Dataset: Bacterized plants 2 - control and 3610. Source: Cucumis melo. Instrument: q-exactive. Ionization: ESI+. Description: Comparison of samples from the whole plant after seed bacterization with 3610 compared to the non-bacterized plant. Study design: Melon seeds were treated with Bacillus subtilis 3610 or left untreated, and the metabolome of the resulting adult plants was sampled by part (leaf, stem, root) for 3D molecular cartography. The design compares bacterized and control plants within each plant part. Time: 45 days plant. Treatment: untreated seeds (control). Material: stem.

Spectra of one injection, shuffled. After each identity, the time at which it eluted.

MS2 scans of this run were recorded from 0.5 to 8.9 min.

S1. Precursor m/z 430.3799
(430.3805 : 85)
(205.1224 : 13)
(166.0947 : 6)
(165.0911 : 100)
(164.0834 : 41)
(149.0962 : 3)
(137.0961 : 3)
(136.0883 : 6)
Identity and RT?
Tentative: alpha-Tocopherol (C29H50O2, [M]+), Cc1c(C)c2c(c(C)c1O)CCC(C)(CCCC(C)CCCC(C)CCCC(C)C)O2, or a close isomer. Branching and double-bond position are not determined by this spectrum. Observed at 416 s.
Peak formulas, by exact mass: m/z 165.0911 C10H13O2+ | m/z 205.1224 C13H17O2+ | m/z 430.3805 C29H50O2+ (precursor)

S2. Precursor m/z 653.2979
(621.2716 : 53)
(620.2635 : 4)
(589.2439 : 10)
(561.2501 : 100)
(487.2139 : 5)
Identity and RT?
Ion C37H41N4O7+, likely [M+H]+ of C37H40N4O7; structure open. Likely class: Tetrapyrroles and derivatives. Confidence 0.94. Observed at 343 s.
Structure candidates for C37H40N4O7 [M+H]+, most likely first: C=Cc1c2[nH]c(c1C)C=C1N=C(C(=C(O)C(=O)OC)C3=NC(=CC4=NC(=C2)C(C)=C4CC)C(C)=C3C(=O)OC)C(CCC(=O)OC)C1C 0.14 | C=Cc1c(C)c2cc3nc(c4c5nc(cc6[nH]c(cc1[nH]2)c(C)c6CC)C(C)=C5C(=O)OC4(OC)C(=O)OC)C(CCC(=O)OC)C3C 0.08 | not listed 0.78
Peak formulas, by exact mass: m/z 561.2501 C34H33N4O4+ (C3H8O3 lost) | m/z 589.2439 C35H33N4O5+ (C2H8O2 lost) | m/z 621.2716 C36H37N4O6+ (CH4O lost)

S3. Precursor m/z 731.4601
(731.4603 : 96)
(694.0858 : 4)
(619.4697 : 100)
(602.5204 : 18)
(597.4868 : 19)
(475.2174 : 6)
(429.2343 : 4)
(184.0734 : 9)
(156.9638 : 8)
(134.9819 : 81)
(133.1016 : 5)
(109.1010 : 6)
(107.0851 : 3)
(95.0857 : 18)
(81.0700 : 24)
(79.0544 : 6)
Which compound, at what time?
Ion C40H69NaO8P+, likely [M+Na]+ of C40H69O8P; structure open. Likely class: Glycerophospholipids. Confidence 0.90. Observed at 463 s.
Structure candidates for C40H69O8P [M+Na]+, most likely first: CCC=CCC=CCC=CCCCCCCCC(=O)OC(COC(=O)CCCCCCCC=CCC=CCCCCC)COP(=O)(O)OC 0.30 | CCC=CCC=CCC=CCCCCCCCCCC(=O)OC(COC(=O)CCCCCCCC=CCC=CCCC)COP(=O)(O)OC 0.07 | not listed 0.63
Peak formulas, by exact mass: m/z 79.0544 C6H7+ | m/z 81.0700 C6H9+ | m/z 95.0857 C7H11+ | m/z 109.1010 C8H13+ | m/z 133.1016 C10H13+ | m/z 134.9819 CH5NaO4P+ | m/z 731.4603 C40H69NaO8P+ (precursor)

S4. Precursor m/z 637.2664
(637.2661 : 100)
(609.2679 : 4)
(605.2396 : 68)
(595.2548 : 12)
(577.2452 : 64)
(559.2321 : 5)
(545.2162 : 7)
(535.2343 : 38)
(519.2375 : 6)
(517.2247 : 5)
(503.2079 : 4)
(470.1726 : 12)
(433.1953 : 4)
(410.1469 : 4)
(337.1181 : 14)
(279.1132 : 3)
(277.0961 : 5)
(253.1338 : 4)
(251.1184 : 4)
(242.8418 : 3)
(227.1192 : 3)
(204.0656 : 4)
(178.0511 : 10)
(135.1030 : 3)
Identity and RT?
Ion C36H37N4O7+, likely [M+H]+ of C36H36N4O7; structure open. Likely class: Tetrapyrroles and derivatives. Confidence 0.91. Observed at 347 s.
Peak formulas, by exact mass: m/z 204.0656 C11H10NO3+ | m/z 251.1184 C16H15N2O+ | m/z 253.1338 C16H17N2O+ | m/z 277.0961 C17H13N2O2+ | m/z 279.1132 C17H15N2O2+ | m/z 337.1181 C19H17N2O4+ | m/z 535.2343 C32H31N4O4+ (C4H6O3 lost) | m/z 577.2452 C34H33N4O5+ (C2H4O2 lost) | m/z 595.2548 C34H35N4O6+ (C2H2O lost) | m/z 605.2396 C35H33N4O6+ (CH4O lost) | m/z 637.2661 C36H37N4O7+ (precursor)

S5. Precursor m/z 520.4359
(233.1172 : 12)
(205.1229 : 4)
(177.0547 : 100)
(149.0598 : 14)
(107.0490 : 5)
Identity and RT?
Ion C32H58NO4+, likely [M+NH4]+ of C32H54O4; structure open. Confidence 0.92. Observed at 418 s.
Peak formulas, by exact mass: m/z 107.0490 C7H7O+ | m/z 149.0598 C9H9O2+ | m/z 177.0547 C10H9O3+ | m/z 233.1172 C14H17O3+

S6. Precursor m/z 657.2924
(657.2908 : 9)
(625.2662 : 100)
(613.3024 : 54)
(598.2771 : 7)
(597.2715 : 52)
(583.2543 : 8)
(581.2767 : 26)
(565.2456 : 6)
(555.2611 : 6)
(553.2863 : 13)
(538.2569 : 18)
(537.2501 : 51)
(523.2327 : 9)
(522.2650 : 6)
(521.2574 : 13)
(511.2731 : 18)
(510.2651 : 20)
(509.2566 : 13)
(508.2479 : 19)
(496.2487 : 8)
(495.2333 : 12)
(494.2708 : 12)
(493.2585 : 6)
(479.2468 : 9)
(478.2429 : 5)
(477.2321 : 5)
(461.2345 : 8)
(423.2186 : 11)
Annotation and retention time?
Ion C36H41N4O8+, likely [M+H]+ of C36H40N4O8; structure open. Likely class: Tetrapyrroles and derivatives. Confidence 0.93. Observed at 345 s.
Peak formulas, by exact mass: m/z 477.2321 C35H29N2+ (CH12N2O8 lost) | m/z 479.2468 C35H31N2+ (CH10N2O8 lost) | m/z 494.2708 C33H36NO3+ (C3H5N3O5 lost) | m/z 496.2487 C32H34NO4+ (C4H7N3O4 lost) | m/z 508.2479 C33H34NO4+ (C3H7N3O4 lost) | m/z 510.2651 C33H36NO4+ (C3H5N3O4 lost) | m/z 511.2731 C33H37NO4+• | m/z 521.2574 C34H35NO4+• | m/z 522.2650 C34H36NO4+ (C2H5N3O4 lost) | m/z 555.2611 C32H35N4O5+ (C4H6O3 lost) | m/z 565.2456 C33H33N4O5+ (C3H8O3 lost) | m/z 581.2767 C34H37N4O5+ (C2H4O3 lost) | m/z 583.2543 C33H35N4O6+ (C3H6O2 lost) | m/z 597.2715 C34H37N4O6+ (C2H4O2 lost) | m/z 613.3024 C35H41N4O6+ (CO2 lost) | m/z 625.2662 C35H37N4O7+ (CH4O lost) | m/z 657.2908 C36H41N4O8+ (precursor)

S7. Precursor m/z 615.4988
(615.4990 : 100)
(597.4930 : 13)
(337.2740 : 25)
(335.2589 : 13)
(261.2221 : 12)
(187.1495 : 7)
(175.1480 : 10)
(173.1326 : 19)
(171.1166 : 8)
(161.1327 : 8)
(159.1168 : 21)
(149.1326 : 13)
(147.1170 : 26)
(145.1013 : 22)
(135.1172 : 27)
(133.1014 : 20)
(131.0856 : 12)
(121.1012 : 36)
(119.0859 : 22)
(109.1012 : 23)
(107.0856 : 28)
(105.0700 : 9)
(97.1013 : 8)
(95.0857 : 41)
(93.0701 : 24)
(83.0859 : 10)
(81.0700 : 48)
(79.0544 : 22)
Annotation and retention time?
Best ion formula, uncertain: C39H67O5+. Observed at 381 s.
Peak formulas, by exact mass: m/z 79.0544 C6H7+ | m/z 81.0700 C6H9+ | m/z 83.0859 C6H11+ | m/z 93.0701 C7H9+ | m/z 95.0857 C7H11+ | m/z 97.1013 C7H13+ | m/z 105.0700 C8H9+ | m/z 107.0856 C8H11+ | m/z 109.1012 C8H13+ | m/z 119.0859 C9H11+ | m/z 121.1012 C9H13+ | m/z 131.0856 C10H11+ | m/z 133.1014 C10H13+ | m/z 135.1172 C10H15+ | m/z 145.1013 C11H13+ | m/z 147.1170 C11H15+ | m/z 149.1326 C11H17+ | m/z 159.1168 C12H15+ | m/z 161.1327 C12H17+ | m/z 171.1166 C13H15+ | m/z 173.1326 C13H17+ | m/z 175.1480 C13H19+ | m/z 261.2221 C18H29O+ | m/z 335.2589 C21H35O3+ | m/z 337.2740 C21H37O3+ | m/z 615.4990 C39H67O5+ (precursor)
